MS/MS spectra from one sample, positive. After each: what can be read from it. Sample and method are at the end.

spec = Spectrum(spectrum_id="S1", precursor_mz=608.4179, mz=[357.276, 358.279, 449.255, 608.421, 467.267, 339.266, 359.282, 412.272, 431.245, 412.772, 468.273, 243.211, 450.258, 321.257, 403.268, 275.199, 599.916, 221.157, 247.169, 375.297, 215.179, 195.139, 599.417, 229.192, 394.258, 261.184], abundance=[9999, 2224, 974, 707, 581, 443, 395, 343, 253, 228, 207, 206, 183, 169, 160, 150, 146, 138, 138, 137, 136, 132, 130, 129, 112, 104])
Not annotated. Elutes at 6.2 min.

spec = Spectrum(spectrum_id="S2", z="1+", precursor_mz=657.4398, mz=[196.134, 214.144, 527.331, 314.195, 640.414, 427.277, 197.137, 186.151, 641.417, 215.150, 528.338, 86.101, 428.285, 414.244, 315.195, 216.150, 642.429, 445.289, 168.141, 612.419, 327.224, 409.276, 529.334, 399.291, 499.332], abundance=[9999, 6186, 1887, 1839, 1726, 1472, 1437, 894, 654, 477, 460, 407, 369, 339, 200, 189, 188, 185, 185, 165, 149, 135, 112, 110, 102], ann=["C11H18NO2+", "C11H20NO3+", "C27H47N2O8+", "", "C33H58N3O9+ loss of NH3", "C17H39N4O8+", "", "", "", "", "", "", "C19H42NO9+", "", "", "", "", "", "", "C32H58N3O8+ loss of CH3NO", "C12H31N4O6+", "", "", "", "C21H47N4O9+"])
Enniatin B, C33H57N3O9, [M+NH4]+, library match (level 2). SMILES CC(C)C1OC(=O)C(C(C)C)N(C)C(=O)C(C(C)C)OC(=O)C(C(C)C)N(C)C(=O)C(C(C)C)OC(=O)C(C(C)C)N(C)C1=O Isomers are not excluded. Elutes at 7.8 min.

spec = Spectrum(spectrum_id="S3", z="1+", precursor_mz=640.4144, mz=[214.145, 196.134, 333.235, 314.194, 527.333, 186.150, 86.101, 215.148, 197.139, 427.281, 315.199, 528.340, 168.140, 283.259, 640.408, 329.210, 543.245, 114.056, 331.218, 222.040, 215.103, 293.245, 542.249, 544.296, 575.333, 147.120, 284.264, 593.307], abundance=[9999, 9530, 6088, 4555, 2827, 2414, 2140, 1865, 1568, 1164, 976, 831, 825, 752, 709, 694, 622, 550, 535, 528, 521, 521, 521, 521, 513, 484, 484, 484], ann=["C11H20NO3+", "C11H18NO2+", "", "C11H28N3O7+", "C27H47N2O8+", "C10H20NO2+", "", "", "", "C22H39N2O6+", "", "", "", "", "", "", "", "", "", "", "", "", "", "", "", "", "", ""])
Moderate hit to Enniatin B, CC(C)C1OC(=O)C(C(C)C)N(C)C(=O)C(C(C)C)OC(=O)C(C(C)C)N(C)C(=O)C(C(C)C)OC(=O)C(C(C)C)N(C)C1=O; C33H57N3O9 as [M+H]+. The formula is firmer than the structure. Possibly an in-source product of S2. Elutes at 7.8 min.

spec = Spectrum(spectrum_id="S4", z="1+", precursor_mz=759.6310, mz=[184.074, 133.089, 147.106, 191.131, 177.112, 185.081, 333.244, 87.050, 169.083, 186.126, 249.174, 315.145, 145.127, 187.120, 325.203, 129.091, 209.121, 387.184, 173.153, 123.081, 369.277, 186.081, 485.362, 115.119, 233.172, 432.281, 101.097, 103.080], abundance=[9999, 1946, 1687, 731, 559, 478, 469, 397, 340, 313, 310, 310, 298, 280, 271, 262, 262, 259, 249, 240, 238, 231, 231, 229, 222, 219, 213, 213], ann=["C5H15NO4P+", "", "", "", "", "", "", "", "", "", "", "", "", "", "", "", "", "", "", "", "", "", "", "", "", "", "", ""])
Level 3: SM 38:1;O2 | C43H87N2O6P | [M+H]+. Sum composition; the individual chains are not resolved. Elutes at 8.3 min.

spec = Spectrum(spectrum_id="S5", z="1+", precursor_mz=759.6327, mz=[184.075, 147.102, 133.089, 213.108, 191.128, 205.145, 759.636, 177.115, 159.141, 189.145, 161.120, 219.165, 184.048, 103.080, 117.093, 87.048, 577.376, 375.226, 203.161, 235.155, 245.153, 253.155, 185.076, 329.198, 365.256, 756.534, 173.097, 209.128], abundance=[9999, 1886, 1866, 1612, 1520, 1446, 1433, 1387, 1359, 1040, 906, 799, 785, 735, 693, 665, 610, 601, 591, 573, 564, 564, 559, 554, 554, 536, 513, 504], ann=["", "C7H15O3+", "", "", "", "", "C43H88N2O6P+ precursor", "", "", "", "", "", "", "", "", "", "", "", "", "", "C16H21O2+", "", "", "", "C17H38N2O4P+", "", "C12H13O+", "C11H17N2O2+"])
Fragments are those of a sphingomyelin. Mass fits SM 38:1;O2, C43H87N2O6P, as [M+H]+. Only the total of carbons and double bonds is known. Elutes at 9.1 min.

spec = Spectrum(spectrum_id="S6", z="1+", precursor_mz=811.6633, mz=[184.074, 177.115, 133.088, 191.126, 159.138, 208.138, 147.104, 185.076, 103.079, 129.095, 161.122, 244.161, 89.065, 235.156, 245.158, 205.139, 186.124, 202.120, 213.110, 249.170, 172.110, 373.222, 231.151, 809.633, 101.066, 131.110, 809.578, 616.420], abundance=[9999, 1189, 1150, 897, 673, 649, 593, 545, 376, 363, 337, 337, 332, 323, 293, 290, 287, 284, 276, 261, 260, 243, 236, 236, 232, 230, 230, 228], ann=["C5H15NO4P+", "", "", "", "C9H19O2+", "", "", "", "", "", "", "", "", "", "", "", "", "", "", "", "", "", "", "", "", "", "", ""])
Level 3: SM 42:3;O2 | C47H91N2O6P | [M+H]+. Elutes at 9.2 min.

spec = Spectrum(spectrum_id="S7", z="1+", precursor_mz=811.6592, mz=[184.074, 207.996, 627.527, 628.544, 811.666, 191.128, 177.114, 222.143, 809.652, 213.109, 808.506, 199.090, 251.176, 388.726, 393.956, 808.651, 326.213, 472.883, 145.124, 751.691, 809.176, 117.097, 230.154, 233.174, 719.418, 629.560, 203.163, 749.553], abundance=[9999, 1400, 1277, 997, 778, 597, 585, 543, 543, 474, 432, 420, 408, 408, 408, 379, 358, 354, 350, 346, 342, 334, 334, 334, 334, 330, 325, 325], ann=["C5H15NO4P+", "", "", "C37H75NO4P+", "C47H92N2O6P+ precursor", "", "", "", "", "", "", "", "", "", "", "", "", "", "", "", "", "", "", "", "", "", "", ""])
[M+H]+ of SM 42:3;O2, C47H91N2O6P (rule-based lipid annotation). Elutes at 13.2 min.

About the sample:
Organism: Mus musculus
Instrument: maXis 4G
This injection: treatment: glycocholic acid gavage; extract: methanol-water (7:3); time: time point 1; material: feces
Title: Bile acids gavage experiment
